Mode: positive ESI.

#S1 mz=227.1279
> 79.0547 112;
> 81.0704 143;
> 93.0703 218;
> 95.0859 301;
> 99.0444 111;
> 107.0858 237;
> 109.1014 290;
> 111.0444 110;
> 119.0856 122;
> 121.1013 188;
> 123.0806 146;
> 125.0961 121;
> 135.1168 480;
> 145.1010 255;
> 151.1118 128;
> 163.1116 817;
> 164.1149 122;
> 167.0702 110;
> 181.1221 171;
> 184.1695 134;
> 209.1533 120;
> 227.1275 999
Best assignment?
Ion formula C12H19O4+; adduct and structure open. RT = 206 s.
Fragment ions: 227.1275 C12H19O4+ precursor; 181.1221 C11H17O2+; 167.0702 C9H11O3+; 163.1116 C11H15O+; 151.1118 C10H15O+; 145.1010 C11H13+; 135.1168 C10H15+; 125.0961 C8H13O+; 123.0806 C8H11O+; 121.1013 C9H13+; 119.0856 C9H11+; 111.0444 C6H7O2+; 109.1014 C8H13+; 107.0858 C8H11+; 99.0444 C5H7O2+; 95.0859 C7H11+; 93.0703 C7H9+; 81.0704 C6H9+; 79.0547 C6H7+

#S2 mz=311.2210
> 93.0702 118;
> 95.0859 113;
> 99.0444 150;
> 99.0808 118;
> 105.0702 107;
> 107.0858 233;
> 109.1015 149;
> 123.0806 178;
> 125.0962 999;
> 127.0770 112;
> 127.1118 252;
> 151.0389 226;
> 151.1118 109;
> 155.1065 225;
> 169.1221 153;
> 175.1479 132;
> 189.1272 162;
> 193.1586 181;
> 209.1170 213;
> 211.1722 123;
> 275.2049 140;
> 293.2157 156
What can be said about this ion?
Ion formula C18H31O4+; adduct and structure open. RT = 208 s.
Fragment ions: 209.1170 C12H17O3+; 193.1586 C13H21O+; 175.1479 C13H19+; 169.1221 C10H17O2+; 155.1065 C9H15O2+; 151.1118 C10H15O+; 151.0389 C8H7O3+; 127.1118 C8H15O+; 125.0962 C8H13O+; 123.0806 C8H11O+; 109.1015 C8H13+; 107.0858 C8H11+; 105.0702 C8H9+; 99.0808 C6H11O+; 99.0444 C5H7O2+; 95.0859 C7H11+; 93.0702 C7H9+

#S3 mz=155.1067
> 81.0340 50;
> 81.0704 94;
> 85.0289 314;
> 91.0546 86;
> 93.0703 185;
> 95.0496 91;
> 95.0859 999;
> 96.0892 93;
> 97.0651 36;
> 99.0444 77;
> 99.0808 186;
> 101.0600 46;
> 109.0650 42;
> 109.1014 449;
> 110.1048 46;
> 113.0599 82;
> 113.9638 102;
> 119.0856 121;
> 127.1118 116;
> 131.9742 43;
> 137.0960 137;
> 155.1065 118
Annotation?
Ion formula C9H15O2+; adduct and structure open. RT = 208 s.
Fragment ions: 155.1065 C9H15O2+ precursor; 137.0960 C9H13O+; 127.1118 C8H15O+; 119.0856 C9H11+; 113.0599 C6H9O2+; 109.1014 C8H13+; 109.0650 C7H9O+; 101.0600 C5H9O2+; 99.0808 C6H11O+; 99.0444 C5H7O2+; 95.0859 C7H11+; 95.0496 C6H7O+; 93.0703 C7H9+; 91.0546 C7H7+; 85.0289 C4H5O2+; 81.0704 C6H9+; 81.0340 C5H5O+

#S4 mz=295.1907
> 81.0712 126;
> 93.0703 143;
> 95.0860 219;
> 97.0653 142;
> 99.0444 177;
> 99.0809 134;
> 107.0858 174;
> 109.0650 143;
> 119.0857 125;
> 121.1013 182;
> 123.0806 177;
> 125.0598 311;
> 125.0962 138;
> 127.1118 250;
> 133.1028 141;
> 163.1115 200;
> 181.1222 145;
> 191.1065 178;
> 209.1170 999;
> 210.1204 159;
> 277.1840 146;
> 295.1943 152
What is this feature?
Ion formula C17H27O4+; adduct and structure open. RT = 210 s.
Fragment ions: 209.1170 C12H17O3+; 191.1065 C12H15O2+; 181.1222 C11H17O2+; 163.1115 C11H15O+; 127.1118 C8H15O+; 125.0962 C8H13O+; 125.0598 C7H9O2+; 123.0806 C8H11O+; 121.1013 C9H13+; 119.0857 C9H11+; 109.0650 C7H9O+; 107.0858 C8H11+; 99.0809 C6H11O+; 99.0444 C5H7O2+; 97.0653 C6H9O+; 95.0860 C7H11+; 93.0703 C7H9+

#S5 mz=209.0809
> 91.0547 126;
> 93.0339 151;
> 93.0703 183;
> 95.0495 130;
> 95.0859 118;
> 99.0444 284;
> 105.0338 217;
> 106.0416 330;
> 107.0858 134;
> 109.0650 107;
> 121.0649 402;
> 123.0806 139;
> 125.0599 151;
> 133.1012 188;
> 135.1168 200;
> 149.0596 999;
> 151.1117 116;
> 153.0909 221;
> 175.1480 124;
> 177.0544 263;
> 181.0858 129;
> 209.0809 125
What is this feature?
Ion formula C11H13O4+; adduct and structure open. RT = 210 s.
Fragment ions: 209.0809 C11H13O4+ precursor; 181.0858 C10H13O3+; 177.0544 C10H9O3+; 153.0909 C9H13O2+; 149.0596 C9H9O2+; 125.0599 C7H9O2+; 123.0806 C8H11O+; 121.0649 C8H9O+; 109.0650 C7H9O+; 107.0858 C8H11+; 106.0416 C7H6O+•; 105.0338 C7H5O+; 99.0444 C5H7O2+; 95.0859 C7H11+; 95.0495 C6H7O+; 93.0703 C7H9+; 93.0339 C6H5O+; 91.0547 C7H7+

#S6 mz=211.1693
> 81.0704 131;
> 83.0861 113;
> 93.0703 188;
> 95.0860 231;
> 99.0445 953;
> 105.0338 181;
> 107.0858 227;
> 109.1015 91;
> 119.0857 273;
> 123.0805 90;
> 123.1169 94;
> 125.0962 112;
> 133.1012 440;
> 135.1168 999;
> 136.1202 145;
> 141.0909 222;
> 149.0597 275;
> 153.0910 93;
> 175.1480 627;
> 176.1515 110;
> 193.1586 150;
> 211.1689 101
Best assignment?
Likely formula C13H22O2 ([M+H]+, ion C13H23O2+). RT = 212 s.
Fragment ions: 211.1689 C13H23O2+ precursor; 193.1586 C13H21O+; 175.1480 C13H19+; 153.0910 C9H13O2+; 141.0909 C8H13O2+; 135.1168 C10H15+; 133.1012 C10H13+; 125.0962 C8H13O+; 123.1169 C9H15+; 123.0805 C8H11O+; 109.1015 C8H13+; 107.0858 C8H11+; 99.0445 C5H7O2+; 95.0860 C7H11+; 93.0703 C7H9+; 83.0861 C6H11+; 81.0704 C6H9+

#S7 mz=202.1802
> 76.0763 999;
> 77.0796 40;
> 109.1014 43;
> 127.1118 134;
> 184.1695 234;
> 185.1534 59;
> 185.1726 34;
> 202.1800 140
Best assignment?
Likely formula C11H23NO2 ([M+H]+, ion C11H24NO2+). RT = 213 s.
Fragment ions: 202.1800 C11H24NO2+ precursor; 185.1534 C11H21O2+; 184.1695 C11H22NO+; 127.1118 C8H15O+; 109.1014 C8H13+; 76.0763 C3H10NO+
Ranked candidates for C11H23NO2 [M+H]+: N-(2-hydroxypropyl)octanamide, CCCCCCCC(=O)NCC(C)O: 34%; other: 66%

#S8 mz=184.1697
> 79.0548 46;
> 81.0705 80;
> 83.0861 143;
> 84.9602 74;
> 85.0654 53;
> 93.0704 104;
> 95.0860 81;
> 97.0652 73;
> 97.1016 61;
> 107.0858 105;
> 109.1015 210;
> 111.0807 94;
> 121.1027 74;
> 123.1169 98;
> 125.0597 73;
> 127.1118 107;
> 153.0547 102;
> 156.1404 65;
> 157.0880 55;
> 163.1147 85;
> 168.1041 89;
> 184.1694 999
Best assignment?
Ion formula C11H22NO+; adduct and structure open. RT = 213 s.
Fragment ions: 184.1694 C11H22NO+ precursor; 127.1118 C8H15O+; 123.1169 C9H15+; 111.0807 C7H11O+; 109.1015 C8H13+; 107.0858 C8H11+; 97.1016 C7H13+; 97.0652 C6H9O+; 95.0860 C7H11+; 93.0704 C7H9+; 85.0654 C5H9O+; 83.0861 C6H11+; 81.0705 C6H9+; 79.0548 C6H7+

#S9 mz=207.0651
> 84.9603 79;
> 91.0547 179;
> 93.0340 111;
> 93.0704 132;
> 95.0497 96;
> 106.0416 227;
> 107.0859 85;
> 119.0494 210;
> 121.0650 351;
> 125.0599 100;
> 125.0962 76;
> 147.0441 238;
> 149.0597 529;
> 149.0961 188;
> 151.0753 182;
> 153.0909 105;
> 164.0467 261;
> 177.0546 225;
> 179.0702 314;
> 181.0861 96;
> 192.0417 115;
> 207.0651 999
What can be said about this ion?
Ion formula C11H11O4+; adduct and structure open. RT = 214 s.
Fragment ions: 207.0651 C11H11O4+ precursor; 192.0417 C10H8O4+•; 179.0702 C10H11O3+; 177.0546 C10H9O3+; 164.0467 C9H8O3+•; 151.0753 C9H11O2+; 149.0597 C9H9O2+; 147.0441 C9H7O2+; 125.0599 C7H9O2+; 121.0650 C8H9O+; 119.0494 C8H7O+; 107.0859 C8H11+; 106.0416 C7H6O+•; 95.0497 C6H7O+; 93.0704 C7H9+; 93.0340 C6H5O+; 91.0547 C7H7+

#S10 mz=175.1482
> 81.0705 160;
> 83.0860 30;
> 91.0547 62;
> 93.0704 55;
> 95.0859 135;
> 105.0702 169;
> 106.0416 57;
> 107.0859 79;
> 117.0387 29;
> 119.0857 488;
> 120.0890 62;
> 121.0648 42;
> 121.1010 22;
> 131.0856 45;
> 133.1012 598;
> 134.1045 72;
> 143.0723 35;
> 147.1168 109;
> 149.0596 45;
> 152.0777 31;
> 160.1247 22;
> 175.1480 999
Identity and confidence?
Ion formula C13H19+; adduct and structure open. RT = 217 s.
Fragment ions: 175.1480 C13H19+ precursor; 147.1168 C11H15+; 133.1012 C10H13+; 131.0856 C10H11+; 119.0857 C9H11+; 107.0859 C8H11+; 105.0702 C8H9+; 95.0859 C7H11+; 93.0704 C7H9+; 91.0547 C7H7+; 83.0860 C6H11+; 81.0705 C6H9+
Ranked candidates for C13H20O [M+H-H2O]+: 2,5,5-trimethyl-1,3,6,7-tetrahydronaphthalen-2-ol, CC1(O)CC=C2C(=CCCC2(C)C)C1: 12%; CC1=CC2=CC(O)CC(C)(C)C2CC1 (in silico): 3%; other: 85%

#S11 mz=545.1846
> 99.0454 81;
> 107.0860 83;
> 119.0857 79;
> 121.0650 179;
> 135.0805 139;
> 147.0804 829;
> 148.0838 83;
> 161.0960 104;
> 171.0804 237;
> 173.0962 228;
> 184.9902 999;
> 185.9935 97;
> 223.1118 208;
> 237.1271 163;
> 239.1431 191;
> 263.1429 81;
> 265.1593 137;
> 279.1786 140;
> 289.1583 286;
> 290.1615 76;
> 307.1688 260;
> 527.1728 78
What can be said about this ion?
[M+H]+ of C28H32O9S. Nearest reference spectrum Prednisolone metasulfobenzoate, CC12C=CC(=O)C=C1CCC1C2C(O)CC2(C)C1CCC2(O)C(=O)COC(=O)c1cccc(S(=O)(=O)O)c1; the fit is partial, so an isomer is as likely. RT = 218 s.
Fragment ions: 307.1688 C21H23O2+; 289.1583 C21H21O+; 279.1786 C17H27OS+; 265.1593 C19H21O+; 263.1429 C19H19O+; 239.1431 C17H19O+; 237.1271 C17H17O+; 223.1118 C16H15O+; 184.9902 C7H5O4S+; 173.0962 C12H13O+; 171.0804 C12H11O+; 161.0960 C11H13O+; 147.0804 C10H11O+; 135.0805 C9H11O+; 121.0650 C8H9O+; 119.0857 C9H11+; 107.0860 C8H11+

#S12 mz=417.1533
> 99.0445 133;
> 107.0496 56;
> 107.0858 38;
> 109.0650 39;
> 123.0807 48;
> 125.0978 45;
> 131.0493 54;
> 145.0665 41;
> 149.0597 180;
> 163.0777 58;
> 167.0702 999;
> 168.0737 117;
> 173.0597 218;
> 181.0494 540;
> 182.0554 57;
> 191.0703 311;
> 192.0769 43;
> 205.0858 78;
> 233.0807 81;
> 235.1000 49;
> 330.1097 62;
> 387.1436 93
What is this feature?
Ion formula C22H25O8+; adduct and structure open. Likely class: Furanoid lignans. RT = 220 s.
Fragment ions: 387.1436 C21H23O7+; 233.0807 C13H13O4+; 205.0858 C12H13O3+; 191.0703 C11H11O3+; 181.0494 C9H9O4+; 173.0597 C11H9O2+; 167.0702 C9H11O3+; 149.0597 C9H9O2+; 131.0493 C9H7O+; 123.0807 C8H11O+; 107.0496 C7H7O+; 99.0445 C5H7O2+

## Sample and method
Listed for the study as a whole: Homo sapiens, environmental samples
Instrument: Orbitrap (Q-Exactive)
Study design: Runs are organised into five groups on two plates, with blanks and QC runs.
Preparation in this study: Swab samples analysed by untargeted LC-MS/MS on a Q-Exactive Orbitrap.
Material: swab
Repository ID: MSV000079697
